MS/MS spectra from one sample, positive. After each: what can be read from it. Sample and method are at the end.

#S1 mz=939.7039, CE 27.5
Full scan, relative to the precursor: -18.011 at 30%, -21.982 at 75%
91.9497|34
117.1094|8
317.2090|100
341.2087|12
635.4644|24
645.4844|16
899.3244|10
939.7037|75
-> No confident match or formula. tR 18.3 min.

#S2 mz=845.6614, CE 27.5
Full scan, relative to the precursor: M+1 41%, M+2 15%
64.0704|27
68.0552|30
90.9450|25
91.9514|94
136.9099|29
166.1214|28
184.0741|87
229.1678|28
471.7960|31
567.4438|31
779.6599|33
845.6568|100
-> Unassigned. tR 18.5 min.

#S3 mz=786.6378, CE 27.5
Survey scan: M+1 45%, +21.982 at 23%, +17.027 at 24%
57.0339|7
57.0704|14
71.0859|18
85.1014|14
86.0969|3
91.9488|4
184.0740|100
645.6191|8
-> Composition C45H89NO7P+; not identified further. Class: Glycerophospholipids. Estimated probability 0.97. tR 16.9 min.
Peak assignments: 57.0339 = C3H5O+; 57.0704 = C4H9+; 71.0859 = C5H11+; 85.1014 = C6H13+; 184.0740 = C5H15NO4P+; 645.6191 = C43H81O3+ (C2H8NO4P lost)

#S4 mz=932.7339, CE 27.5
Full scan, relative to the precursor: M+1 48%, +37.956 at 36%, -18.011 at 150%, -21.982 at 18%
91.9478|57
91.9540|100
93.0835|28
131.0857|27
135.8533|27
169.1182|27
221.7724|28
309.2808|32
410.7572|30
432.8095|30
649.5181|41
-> Not annotated. tR 18.2 min.

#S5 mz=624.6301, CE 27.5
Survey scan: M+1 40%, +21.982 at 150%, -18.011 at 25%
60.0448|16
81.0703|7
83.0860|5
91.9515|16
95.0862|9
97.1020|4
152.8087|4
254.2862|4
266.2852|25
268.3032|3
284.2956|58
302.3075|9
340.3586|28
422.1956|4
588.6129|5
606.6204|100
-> Lipid Cer 40:0;O2 (C40H81NO3, [M+H]+), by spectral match. Class: ceramide. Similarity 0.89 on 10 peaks. tR 17.2 min.
Peak assignments: 95.0862 = C7H11+; 97.1020 = C7H13+; 254.2862 = C17H36N+; 266.2852 = C18H36N+; 284.2956 = C18H38NO+; 302.3075 = C18H40NO2+; 340.3586 = C22H46NO+; 588.6129 = C40H78NO+ (2 H2O lost); 606.6204 = C40H80NO2+ (H2O lost)

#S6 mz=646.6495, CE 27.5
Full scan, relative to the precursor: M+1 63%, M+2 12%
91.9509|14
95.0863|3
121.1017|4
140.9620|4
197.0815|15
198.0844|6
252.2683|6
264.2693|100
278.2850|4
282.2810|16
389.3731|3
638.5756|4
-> Lipid: Cer 18:1;O2/25:0 (C43H85NO3, [M+H-H2O]+). Double-bond positions are not determined. tR 18.3 min.
Peak assignments: 252.2683 = C17H34N+; 264.2693 = C18H34N+; 278.2850 = C19H36N+; 282.2810 = C18H36NO+

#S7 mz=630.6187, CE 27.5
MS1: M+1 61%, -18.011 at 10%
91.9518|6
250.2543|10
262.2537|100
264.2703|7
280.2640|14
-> Composition C42H80NO2+; not identified further. Class: Fatty Acyls. Estimated probability 1.00. tR 17.0 min.
Peak assignments: 250.2543 = C17H32N+; 262.2537 = C18H32N+; 264.2703 = C18H34N+; 280.2640 = C18H34NO+

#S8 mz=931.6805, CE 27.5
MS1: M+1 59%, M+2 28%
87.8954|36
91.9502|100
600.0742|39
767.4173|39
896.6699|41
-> Not annotated. tR 17.2 min.

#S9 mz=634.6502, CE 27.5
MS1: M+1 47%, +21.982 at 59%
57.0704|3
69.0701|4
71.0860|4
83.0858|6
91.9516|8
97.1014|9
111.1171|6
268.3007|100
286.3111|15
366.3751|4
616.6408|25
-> Composition C42H84NO2+; not identified further. Estimated probability 1.00. tR 17.7 min.
Peak assignments: 83.0858 = C6H11+; 97.1014 = C7H13+; 111.1171 = C8H15+; 268.3007 = C18H38N+; 286.3111 = C18H40NO+; 366.3751 = C24H48NO+; 616.6408 = C42H82NO+ (H2O lost)

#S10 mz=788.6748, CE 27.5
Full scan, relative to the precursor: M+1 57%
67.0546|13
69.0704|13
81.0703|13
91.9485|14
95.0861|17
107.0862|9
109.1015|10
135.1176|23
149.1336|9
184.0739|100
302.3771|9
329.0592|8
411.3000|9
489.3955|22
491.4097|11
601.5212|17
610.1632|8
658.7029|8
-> Lipid: TG 46:4 (C49H86O6, [M+NH4]+). tR 18.4 min.
Peak assignments: 67.0546 = C5H7+; 69.0704 = C5H9+; 81.0703 = C6H9+; 95.0861 = C7H11+; 107.0862 = C8H11+; 109.1015 = C8H13+; 135.1176 = C10H15+; 149.1336 = C11H17+; 489.3955 = C31H53O4+; 491.4097 = C31H55O4+; 601.5212 = C39H69O4+ (C10H21NO2 lost)

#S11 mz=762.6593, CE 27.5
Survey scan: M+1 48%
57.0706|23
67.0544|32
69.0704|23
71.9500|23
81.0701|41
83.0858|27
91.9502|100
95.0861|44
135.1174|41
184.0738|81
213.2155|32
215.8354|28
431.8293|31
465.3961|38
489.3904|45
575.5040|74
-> Lipid: TG 44:3 (C47H84O6, [M+NH4]+). Sum composition; the individual chains are not resolved. tR 18.4 min.
Peak assignments: 57.0706 = C4H9+; 67.0544 = C5H7+; 69.0704 = C5H9+; 81.0701 = C6H9+; 83.0858 = C6H11+; 95.0861 = C7H11+; 135.1174 = C10H15+; 465.3961 = C29H53O4+; 575.5040 = C37H67O4+ (C10H21NO2 lost)

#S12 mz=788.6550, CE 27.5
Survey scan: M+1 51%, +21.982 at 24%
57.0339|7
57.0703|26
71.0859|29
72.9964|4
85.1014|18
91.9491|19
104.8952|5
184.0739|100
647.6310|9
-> Level 4: C45H91NO7P+. tR 17.7 min.
Peak assignments: 57.0339 = C3H5O+; 57.0703 = C4H9+; 71.0859 = C5H11+; 85.1014 = C6H13+; 184.0739 = C5H15NO4P+

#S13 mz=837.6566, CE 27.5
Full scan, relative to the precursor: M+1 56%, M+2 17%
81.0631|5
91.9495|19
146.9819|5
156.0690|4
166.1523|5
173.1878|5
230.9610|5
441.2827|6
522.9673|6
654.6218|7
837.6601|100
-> No confident match or formula. tR 18.1 min.

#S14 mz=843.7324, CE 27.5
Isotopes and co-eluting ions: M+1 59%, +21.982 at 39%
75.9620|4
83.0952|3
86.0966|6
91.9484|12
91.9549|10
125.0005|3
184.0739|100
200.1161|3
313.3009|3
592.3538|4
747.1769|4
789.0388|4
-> [M+H]+ of SM 44:1;O2, C49H99N2O6P (rule-based lipid annotation). tR 18.0 min.
Peak assignments: 86.0966 = C5H12N+; 184.0739 = C5H15NO4P+

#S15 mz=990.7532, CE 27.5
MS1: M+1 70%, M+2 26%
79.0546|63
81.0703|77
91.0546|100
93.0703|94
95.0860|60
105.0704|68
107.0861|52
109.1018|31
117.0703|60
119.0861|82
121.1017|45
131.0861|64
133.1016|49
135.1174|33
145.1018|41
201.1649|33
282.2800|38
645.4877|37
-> Composition C65H100NO6+; not identified further. Class: Glycerolipids. Estimated probability 0.99. tR 18.3 min.
Peak assignments: 79.0546 = C6H7+; 81.0703 = C6H9+; 91.0546 = C7H7+; 93.0703 = C7H9+; 95.0860 = C7H11+; 105.0704 = C8H9+; 107.0861 = C8H11+; 109.1018 = C8H13+; 117.0703 = C9H9+; 119.0861 = C9H11+; 121.1017 = C9H13+; 131.0861 = C10H11+; 133.1016 = C10H13+; 135.1174 = C10H15+; 145.1018 = C11H13+; 201.1649 = C15H21+; 282.2800 = C18H36NO+; 645.4877 = C43H65O4+

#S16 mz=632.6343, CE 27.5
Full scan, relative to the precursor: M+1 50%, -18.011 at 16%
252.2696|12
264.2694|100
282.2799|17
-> Composition C42H82NO2+; not identified further. Class: Sphingolipids. Estimated probability 1.00. tR 16.9 min.
Peak assignments: 252.2696 = C17H34N+; 264.2694 = C18H34N+; 282.2799 = C18H36NO+

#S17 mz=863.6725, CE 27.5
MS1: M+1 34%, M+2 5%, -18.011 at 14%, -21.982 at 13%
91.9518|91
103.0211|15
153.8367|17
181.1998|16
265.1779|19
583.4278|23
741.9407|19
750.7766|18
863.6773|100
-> No annotation. tR 18.2 min.

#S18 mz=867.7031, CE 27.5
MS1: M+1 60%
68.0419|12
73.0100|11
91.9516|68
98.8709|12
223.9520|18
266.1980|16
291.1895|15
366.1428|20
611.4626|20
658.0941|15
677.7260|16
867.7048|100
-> Unassigned. tR 18.0 min.

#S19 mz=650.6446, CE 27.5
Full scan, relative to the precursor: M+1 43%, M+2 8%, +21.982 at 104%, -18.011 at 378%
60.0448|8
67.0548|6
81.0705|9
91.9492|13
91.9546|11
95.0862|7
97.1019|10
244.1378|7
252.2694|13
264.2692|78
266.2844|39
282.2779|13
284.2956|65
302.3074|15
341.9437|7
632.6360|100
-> ceramide; Cer 18:1;O2/24:0; C42H83NO3; [M+H]+. tR 17.0 min.
Peak assignments: 60.0448 = C2H6NO+; 67.0548 = C5H7+; 81.0705 = C6H9+; 95.0862 = C7H11+; 97.1019 = C7H13+; 252.2694 = C17H34N+; 264.2692 = C18H34N+; 266.2844 = C18H36N+; 282.2779 = C18H36NO+; 284.2956 = C18H38NO+; 302.3074 = C18H40NO2+; 632.6360 = C42H82NO2+ (H2O lost)

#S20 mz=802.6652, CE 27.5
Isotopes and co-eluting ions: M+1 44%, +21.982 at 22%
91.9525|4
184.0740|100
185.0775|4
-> ether phosphatidylcholine; PC O-38:1; C46H92NO7P; [M+H]+. tR 16.8 min.
Peak assignments: 184.0740 = C5H15NO4P+

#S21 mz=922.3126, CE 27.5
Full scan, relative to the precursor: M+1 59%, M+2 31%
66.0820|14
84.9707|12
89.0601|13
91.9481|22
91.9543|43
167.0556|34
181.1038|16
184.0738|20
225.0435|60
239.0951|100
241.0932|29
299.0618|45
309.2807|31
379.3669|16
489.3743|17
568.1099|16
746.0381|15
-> No annotation. tR 17.1 min.

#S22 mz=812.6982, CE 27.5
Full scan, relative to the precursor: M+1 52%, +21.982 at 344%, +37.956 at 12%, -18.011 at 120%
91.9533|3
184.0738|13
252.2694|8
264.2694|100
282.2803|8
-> HexCer 18:1;O2/24:0, C48H93NO8, [M+H]+; hexosylceramide by its class-specific fragments. tR 16.9 min.
Peak assignments: 252.2694 = C17H34N+; 264.2694 = C18H34N+; 282.2803 = C18H36NO+

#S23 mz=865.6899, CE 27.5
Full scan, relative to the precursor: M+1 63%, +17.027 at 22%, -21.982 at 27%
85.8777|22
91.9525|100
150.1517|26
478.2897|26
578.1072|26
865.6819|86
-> No annotation. tR 17.7 min.

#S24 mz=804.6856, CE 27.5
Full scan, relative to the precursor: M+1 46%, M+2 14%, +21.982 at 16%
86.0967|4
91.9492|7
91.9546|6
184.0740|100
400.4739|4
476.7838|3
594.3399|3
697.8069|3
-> [M+H]+ of PC O-38:0, C46H94NO7P (rule-based lipid annotation). tR 17.8 min.
Peak assignments: 184.0740 = C5H15NO4P+

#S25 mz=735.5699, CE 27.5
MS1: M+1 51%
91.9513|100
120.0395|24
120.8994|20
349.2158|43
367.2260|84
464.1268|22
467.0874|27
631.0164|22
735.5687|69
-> No annotation. tR 17.8 min.

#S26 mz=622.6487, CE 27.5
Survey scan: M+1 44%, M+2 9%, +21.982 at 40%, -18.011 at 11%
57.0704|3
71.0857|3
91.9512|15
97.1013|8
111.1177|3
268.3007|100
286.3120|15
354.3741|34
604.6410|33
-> C41H84NO2+; most likely C41H83NO2 as [M+H]+. No structure assigned. Class: Fatty Acyls. Estimated probability 0.98. tR 18.3 min.
Peak assignments: 97.1013 = C7H13+; 268.3007 = C18H38N+; 286.3120 = C18H40NO+; 354.3741 = C23H48NO+; 604.6410 = C41H82NO+ (H2O lost)
Possible structures for C41H83NO2 [M+H]+ (probability): CCCCCCCCCCCCCCCCCCCCCCC(=O)NC(C)C(O)CCCCCCCCCCCCCCC (in silico): 0.19; other: 0.81

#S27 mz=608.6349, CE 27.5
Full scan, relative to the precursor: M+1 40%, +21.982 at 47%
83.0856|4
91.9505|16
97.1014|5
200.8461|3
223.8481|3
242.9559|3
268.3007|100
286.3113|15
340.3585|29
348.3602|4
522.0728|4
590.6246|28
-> C40H82NO2+; most likely C40H81NO2 as [M+H]+. No structure assigned. Class: Fatty Acyls. Estimated probability 0.97. tR 17.8 min.
Peak assignments: 83.0856 = C6H11+; 97.1014 = C7H13+; 268.3007 = C18H38N+; 286.3113 = C18H40NO+; 340.3585 = C22H46NO+; 590.6246 = C40H80NO+ (H2O lost)
Possible structures for C40H81NO2 [M+H]+ (probability): N-[(2S,3R)-3-hydroxyoctadecan-2-yl]docosanamide, CCCCCCCCCCCCCCCCCCCCCC(=O)NC(C)C(O)CCCCCCCCCCCCCCC: 0.30; CCCCCCCCCCCCCCCCCCCCCC(=O)NC(CO)CCCCCCCCCCCCCCCC (in silico): 0.05; other: 0.65

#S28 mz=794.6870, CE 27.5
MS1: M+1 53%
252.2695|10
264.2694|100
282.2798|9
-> C48H92NO7+; most likely C48H93NO8 as [M+H-H2O]+. No structure assigned. Class: Sphingolipids. Estimated probability 0.99. tR 16.9 min.
Peak assignments: 252.2695 = C17H34N+; 264.2694 = C18H34N+; 282.2798 = C18H36NO+

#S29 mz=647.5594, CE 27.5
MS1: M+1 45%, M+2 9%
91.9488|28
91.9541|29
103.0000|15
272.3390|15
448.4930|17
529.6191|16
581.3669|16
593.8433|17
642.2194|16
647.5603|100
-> Unknown. tR 17.6 min.

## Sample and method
Organism: Mus musculus
Instrument: Thermo Q Exactive Orbitrap
Sample metadata: material: blood plasma; treatment: vehicle; medium: control diet; sample source: Plasma; chromatography: Reversed phase; Thermo Acclaim C30 (150 x 2.1mm,3um); diet: ctrl
Project: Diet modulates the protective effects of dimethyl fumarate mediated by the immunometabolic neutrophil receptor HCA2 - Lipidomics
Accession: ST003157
